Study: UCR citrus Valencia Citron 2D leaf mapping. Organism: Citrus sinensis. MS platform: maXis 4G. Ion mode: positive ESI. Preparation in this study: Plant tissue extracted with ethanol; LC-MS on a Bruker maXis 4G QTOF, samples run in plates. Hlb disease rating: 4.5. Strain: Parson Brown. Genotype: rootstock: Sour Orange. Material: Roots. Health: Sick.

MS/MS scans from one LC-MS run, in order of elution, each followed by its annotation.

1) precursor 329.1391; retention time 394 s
strong (>30%): 245.0810 [C14H13O4+ (C5H8O lost)] 227.0713 [C14H11O3+]
medium (5-30%): 329.1360 [C19H21O5+ (precursor)] 327.1632 228.0734 199.0760 [C13H11O2+] 184.0524 175.0387 [C10H7O3+] 171.0822 [C12H11O+] 143.0885 128.0614
weak (<5%): 246.0815 200.0828 185.0613 181.0677 168.0598 165.0673 160.0485 155.0878 155.0615 153.0705
-> Ion formula C19H21O5+; adduct and structure open. Likely class: Coumarins and derivatives.
Structure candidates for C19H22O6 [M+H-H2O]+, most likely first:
  CC(C)CC(=O)OC1C(O)c2c(ccc3ccc(=O)oc23)OC1(C)C, p=0.08
  CC(C)CC(=O)OC1c2c(ccc3ccc(=O)oc23)OC(C)(C)C1O, p=0.05
  other, p=0.87

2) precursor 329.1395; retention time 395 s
strong (>30%): 245.0834 [C14H13O4+ (C5H8O lost)] 227.0709 [C14H11O3+]
medium (5-30%): 329.1422 [C19H21O5+ (precursor)] 327.1624 229.0873 [C14H13O3+] 228.0725 199.0768 [C13H11O2+] 199.0424 175.0405 [C10H7O3+] 121.0636
weak (<5%): 316.0856 314.1065 311.1921 310.1598 297.1156 [C18H17O4+ (CH4O lost)] 246.0846 246.0659 209.0618 171.0788 157.0519 155.0600 153.0679 149.0601 129.0639 128.0623 105.0326 85.0641 81.0709
-> Ion formula C19H21O5+; adduct and structure open. Likely class: Coumarins and derivatives.
Structure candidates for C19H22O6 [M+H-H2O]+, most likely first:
  CC(C)CC(=O)OC1C(O)c2c(ccc3ccc(=O)oc23)OC1(C)C, p=0.08
  CC(C)CC(=O)OC1c2c(ccc3ccc(=O)oc23)OC(C)(C)C1O, p=0.05
  other, p=0.87

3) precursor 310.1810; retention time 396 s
strong (>30%): 310.1800 [C20H24NO2+ (precursor)] 242.1187 [C15H16NO2+ (C5H8 lost)] 121.0653 [C8H9O+] 105.0337 [C7H5O+]
medium (5-30%): 267.1006 243.1210 207.1383 [C13H19O2+] 189.1279 [C13H17O+]
weak (<5%): 298.0940 122.0659 106.0349
-> Ion formula C20H24NO2+; adduct and structure open.

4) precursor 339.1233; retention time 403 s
strong (>30%): 339.1234 [C20H19O5+ (precursor)] 219.0661 [C12H11O4+]
medium (5-30%): 337.1071 220.0703 195.0553 177.0178 [C9H5O4+]
weak (<5%): 297.1125 278.0949 265.0946 237.0730 218.0708 200.0595 177.0532 161.1326 151.0746 141.0190 123.0817
-> C20H19O5+; most likely C20H18O5 as [M+H]+. No structure assigned.

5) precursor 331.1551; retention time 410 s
strong (>30%): 229.0863 [C14H13O3+] 187.0392 [C11H7O3+]
medium (5-30%): 230.0914 188.0425 187.0799 175.0383 [C10H7O3+] 159.0449 [C10H7O2+] 131.0486 [C9H7O+]
weak (<5%): 331.1559 [C19H23O5+ (precursor)] 287.1380 261.1095 235.0668 230.0608 214.0649 213.0599 212.0757 206.0551 205.0504 201.0868 189.0495 187.1052 186.9959 186.9244 173.0614 171.0469 143.0544 132.9862 115.0559
-> C19H23O5+; most likely C19H22O5 as [M+H]+. No structure assigned. Likely class: Coumarins and derivatives.
Structure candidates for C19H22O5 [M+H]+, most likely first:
  columbianetin isovalerate, CC(C)CC(=O)OC(C)(C)C1Cc2c(ccc3ccc(=O)oc23)O1, p=0.22
  CCC(C)C(=O)OC(C)(C)C1Cc2c(ccc3ccc(=O)oc23)O1, p=0.08
  other, p=0.70

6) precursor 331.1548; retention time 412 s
strong (>30%): 229.0871 [C14H13O3+] 187.0393 [C11H7O3+]
medium (5-30%): 329.1697 230.0872 188.0441 187.0802 175.0395 [C10H7O3+] 159.0436 [C10H7O2+] 131.0495 [C9H7O+]
weak (<5%): 326.3869 309.9857 290.0801 261.1198 256.1029 245.0862 227.0744 189.0479 177.0522 176.0551 173.0600 [C11H9O2+] 172.1162 167.0343 165.0701 159.1772 155.0560 144.0574 137.0597 112.9904
-> C19H23O5+; most likely C19H22O5 as [M+H]+. No structure assigned. Likely class: Coumarins and derivatives.
Structure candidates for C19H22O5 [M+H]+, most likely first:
  columbianetin isovalerate, CC(C)CC(=O)OC(C)(C)C1Cc2c(ccc3ccc(=O)oc23)O1, p=0.22
  CCC(C)C(=O)OC(C)(C)C1Cc2c(ccc3ccc(=O)oc23)O1, p=0.08
  other, p=0.70

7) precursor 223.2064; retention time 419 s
strong (>30%): 205.1976 [C15H25+ (H2O lost)] 149.1323 [C11H17+ (C4H10O lost)]
medium (5-30%): 206.1993 201.0734 163.1485 [C12H19+ (C3H8O lost)] 150.1339 135.1174 [C10H15+ (C5H12O lost)] 123.1169 [C9H15+] 121.1028 [C9H13+] 109.1013 [C8H13+] 95.0872 [C7H11+] 81.0712 [C6H9+]
weak (<5%): 220.1017 218.0693 200.0032 196.0554 181.9833 178.1638 174.9878 169.0558 164.1479 159.9740 140.0373 129.0716 117.9809 107.0838 97.1030 93.0685
-> Ion formula C15H27O+; adduct and structure open.

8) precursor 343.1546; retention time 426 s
strong (>30%): 259.0957 [C15H15O4+ (C5H8O lost)] 241.0867 [C15H13O3+]
medium (5-30%): 343.1555 [C20H23O5+ (precursor)] 320.0865 275.0884 260.1011 257.0845 243.1139 242.9023 226.0630 215.0319 214.0442 213.0583 211.1265 210.0661 209.0615 [C14H9O2+] 198.0649 197.1034 190.0600 189.0571 182.0722 175.0832 163.0757 [C10H11O2+] 151.9550 141.0882 122.0336 121.0258 85.0648 [C5H9O+]
-> Ion formula C20H23O5+; adduct and structure open.

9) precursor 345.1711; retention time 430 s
strong (>30%): 243.1024 [C15H15O3+]
medium (5-30%): 345.1699 [C20H25O5+ (precursor)] 244.1055 201.0544 [C12H9O3+] 189.0560 [C11H9O3+] 187.0396 [C11H7O3+] 173.0593 [C11H9O2+] 131.0482 [C9H7O+]
weak (<5%): 261.1088 245.1088 203.0734 190.0593 176.0703 175.0382 159.0434 [C10H7O2+] 128.0628
-> Ion formula C20H25O5+; adduct and structure open. Likely class: Coumarins and derivatives.

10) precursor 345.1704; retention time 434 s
strong (>30%): 243.1022 [C15H15O3+] 189.0558 [C11H9O3+]
medium (5-30%): 345.1722 [C20H25O5+ (precursor)] 244.1045 201.0552 [C12H9O3+] 187.0387 [C11H7O3+] 173.0618 [C11H9O2+] 159.0415 131.0491 [C9H7O+]
weak (<5%): 261.1194 215.0719 [C13H11O3+] 192.0647 190.0597 177.0516 175.0397
-> C20H25O5+; most likely C20H24O5 as [M+H]+. No structure assigned. Likely class: Coumarins and derivatives.
Structure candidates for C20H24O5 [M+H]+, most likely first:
  C=C(C)C(COC(=O)CC(C)C)c1c(OC)ccc2ccc(=O)oc12, p=0.07
  COc1ccc2ccc(=O)oc2c1CC=C(C)COC(=O)CC(C)C, p=0.05
  other, p=0.88

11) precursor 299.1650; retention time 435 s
strong (>30%): 299.1651 [C19H23O3+ (precursor)] 243.1017 [C15H15O3+ (C4H8 lost)] 187.0392 [C11H7O3+]
medium (5-30%): 244.1059 188.0425
weak (<5%): 283.0944 274.0869 160.0508 159.0436 [C10H7O2+] 131.0500 [C9H7O+]
-> Ion formula C19H23O3+; adduct and structure open. May be an in-source fragment.

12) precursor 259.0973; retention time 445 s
strong (>30%): 259.0970 [C15H15O4+ (precursor)]
medium (5-30%): 229.0497 [C13H9O4+ (C2H6 lost)] 227.0705 [C14H11O3+ (CH4O lost)]
weak (<5%): 252.9588 244.1106 244.0728 243.1021 243.0671 [C14H11O4+ (CH4 lost)] 241.0883 [C15H13O3+ (H2O lost)] 231.0998 231.0661 [C13H11O4+ (C2H4 lost)] 230.0549 228.0774 226.0622 219.0604 217.0870 [C13H13O3+ (C2H2O lost)] 217.0497 [C12H9O4+ (C3H6 lost)] 213.0585 205.0495 [C11H9O4+ (C4H6 lost)] 203.1087 [C13H15O2+ (C2O2 lost)] 203.0718 [C12H11O3+ (C3H4O lost)] 203.0356 [C11H7O4+ (C4H8 lost)] 201.0537 [C12H9O3+ (C3H6O lost)] 189.0556 [C11H9O3+ (C4H6O lost)] 177.0531 173.0627 161.0591 [C10H9O2+ (C5H6O2 lost)] 146.0261
-> C15H15O4+; most likely C15H14O4 as [M+H]+. No structure assigned.

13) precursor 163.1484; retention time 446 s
strong (>30%): 163.1491 [C12H19+ (precursor)]
medium (5-30%): 107.0846 [C8H11+ (C4H8 lost)] 93.0710 [C7H9+ (C5H10 lost)] 81.0692 [C6H9+ (C6H10 lost)]
weak (<5%): 152.0336 123.0881 121.1033 106.0736 94.0684 91.0555 [C7H7+ (C5H12 lost)] 79.0570
-> Ion formula C12H19+; adduct and structure open.

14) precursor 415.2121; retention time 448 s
strong (>30%): 415.2125 [C24H31O6+ (precursor)] 397.2021 [C24H29O5+ (H2O lost)] 355.1919 [C22H27O4+ (C2H4O2 lost)]
medium (5-30%): 398.2053 379.1891 [C24H27O4+ (2 H2O lost)] 356.1936 341.1396 [C20H21O5+ (C4H10O lost)] 339.1587 [C21H23O4+ (C3H8O2 lost)] 327.1576 [C20H23O4+ (C4H8O2 lost)] 313.1445 [C19H21O4+] 299.1619 299.1298 [C18H19O4+] 271.0971 [C16H15O4+] 257.0810 [C15H13O4+]
weak (<5%): 399.2144 369.2091 [C23H29O4+ (CH2O2 lost)] 367.1889 328.1615 314.1481 311.1648 300.1322 297.1133 285.1088 283.1394 255.1030 243.0678 229.0493 215.0316
-> Ion formula C24H31O6+; adduct and structure open.

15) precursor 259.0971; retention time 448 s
strong (>30%): 259.0968 [C15H15O4+ (precursor)]
medium (5-30%): 229.0504 [C13H9O4+ (C2H6 lost)] 227.0702 [C14H11O3+ (CH4O lost)] 205.0490 [C11H9O4+ (C4H6 lost)]
weak (<5%): 252.9482 244.0746 243.1027 243.0715 241.0834 234.9407 231.0631 230.0536 228.0704 219.0596 217.0876 [C13H13O3+ (C2H2O lost)] 217.0502 [C12H9O4+ (C3H6 lost)] 215.0662 213.0562 [C13H9O3+ (C2H6O lost)] 207.0611 203.0349 [C11H7O4+ (C4H8 lost)] 202.0853 202.0556 202.0262 201.0537 [C12H9O3+ (C3H6O lost)] 189.0546 [C11H9O3+ (C4H6O lost)] 177.0513 161.0580 148.0519
-> Ion formula C15H15O4+; adduct and structure open.

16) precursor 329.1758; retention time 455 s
strong (>30%): 329.1748 [C20H25O4+ (precursor)] 273.1117 [C16H17O4+ (C4H8 lost)] 217.0489 [C12H9O4+]
medium (5-30%): 327.1603 297.0996 285.1227 271.0948 [C16H15O4+ (C4H10 lost)] 255.1111 241.0515 234.0925 227.1549 218.0529 215.0324 205.0536 189.0567 [C11H9O3+] 187.0425 170.9302 161.0591 [C10H9O2+] 159.0413 133.0656 [C9H9O+] 128.0650
weak (<5%): 307.3368 304.0627 273.2201 256.0908 185.0240 103.0065 84.9603
-> C20H25O4+; most likely C20H24O4 as [M+H]+. No structure assigned.

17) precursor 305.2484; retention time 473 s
strong (>30%): 203.1812 [C15H23+] 201.1655 [C15H21+]
medium (5-30%): 305.2489 [C20H33O2+ (precursor)] 290.0875 289.0938 262.0791 204.1821 202.1663 161.1349 159.1182 [C12H15+] 147.1192 146.1065 145.1016 [C11H13+] 133.1015 [C10H13+] 123.1164 [C9H15+] 121.1018 [C9H13+] 119.0834 109.1004 [C8H13+] 107.0847 [C8H11+] 105.0699 [C8H9+] 95.0859 [C7H11+] 85.0657 [C5H9O+]
weak (<5%): 272.0917 271.0815 259.0962 134.1084 131.0861 79.0543 [C6H7+]
-> Ion formula C20H33O2+; adduct and structure open.

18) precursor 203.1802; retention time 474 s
strong (>30%): 203.1794 [C15H23+ (precursor)]
medium (5-30%): 161.1342 [C12H17+ (C3H6 lost)] 149.1339 [C11H17+ (C4H6 lost)] 147.1170 [C11H15+ (C4H8 lost)] 135.1134 133.1023 [C10H13+ (C5H10 lost)] 121.0999 119.0863 [C9H11+ (C6H12 lost)] 109.0985 107.0855 [C8H11+ (C7H12 lost)] 95.0836 91.0551 [C7H7+]
weak (<5%): 193.0578 192.0390 191.0629 178.0283 163.1490 [C12H19+ (C3H4 lost)] 162.0381 160.0153 148.1171 145.9899 124.1197 105.0687 97.1003 [C7H13+] 93.0701 [C7H9+] 84.0904 83.0845 [C6H11+] 81.0702 [C6H9+]
-> Ion formula C15H23+; adduct and structure open. May be an in-source fragment.

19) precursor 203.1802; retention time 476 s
strong (>30%): 203.1803 [C15H23+ (precursor)]
medium (5-30%): 161.1310 147.1172 [C11H15+ (C4H8 lost)] 133.1003 [C10H13+ (C5H10 lost)] 119.0845 [C9H11+ (C6H12 lost)] 109.1001 [C8H13+ (C7H10 lost)] 95.0849 [C7H11+]
weak (<5%): 192.7833 190.0556 183.1219 176.1553 175.1481 [C13H19+ (C2H4 lost)] 174.1381 162.1369 159.1176 [C12H15+ (C3H8 lost)] 149.1326 [C11H17+ (C4H6 lost)] 148.1205 135.1195 134.1056 131.0914 123.1184 [C9H15+ (C6H8 lost)] 121.1006 [C9H13+ (C6H10 lost)] 120.0907 107.0841 105.0723 93.0697 [C7H9+] 83.0857 [C6H11+] 81.0682
-> Ion formula C15H23+; adduct and structure open. May be an in-source fragment.

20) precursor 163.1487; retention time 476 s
strong (>30%): 163.1487 [C12H19+ (precursor)] 107.0855 [C8H11+ (C4H8 lost)]
medium (5-30%): 81.0703 [C6H9+ (C6H10 lost)]
weak (<5%): 135.1146 121.1010 [C9H13+ (C3H6 lost)] 108.0910 105.0677 95.0859 [C7H11+ (C5H8 lost)] 93.0726 83.0889 82.0627 80.0646 79.0536 [C6H7+ (C6H12 lost)]
-> Ion formula C12H19+; adduct and structure open.

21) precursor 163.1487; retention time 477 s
strong (>30%): 163.1487 [C12H19+ (precursor)]
medium (5-30%): 107.0858 [C8H11+ (C4H8 lost)] 81.0697 [C6H9+ (C6H10 lost)]
weak (<5%): 135.1138 121.1024 [C9H13+ (C3H6 lost)] 108.0886 95.0862 [C7H11+ (C5H8 lost)] 93.0696 [C7H9+ (C5H10 lost)] 82.0714 79.0526
-> Ion formula C12H19+; adduct and structure open.

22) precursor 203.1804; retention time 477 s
strong (>30%): 203.1797 [C15H23+ (precursor)]
medium (5-30%): 147.1166 [C11H15+ (C4H8 lost)] 133.1013 [C10H13+ (C5H10 lost)] 119.0863 [C9H11+ (C6H12 lost)] 109.1015 [C8H13+ (C7H10 lost)] 95.0854 [C7H11+]
weak (<5%): 178.0601 177.0412 175.1458 161.1335 [C12H17+ (C3H6 lost)] 160.1240 159.1178 [C12H15+ (C3H8 lost)] 149.1327 [C11H17+ (C4H6 lost)] 148.1212 145.1017 [C11H13+ (C4H10 lost)] 135.1155 134.1035 123.1166 [C9H15+ (C6H8 lost)] 121.1018 [C9H13+ (C6H10 lost)] 120.0876 117.0696 [C9H9+ (C6H14 lost)] 108.0910 107.0855 [C8H11+ (C7H12 lost)] 105.0698 [C8H9+ (C7H14 lost)] 93.0711 [C7H9+] 91.0547 [C7H7+] 83.0857 [C6H11+] 81.0691 [C6H9+]
-> Ion formula C15H23+; adduct and structure open. May be an in-source fragment.
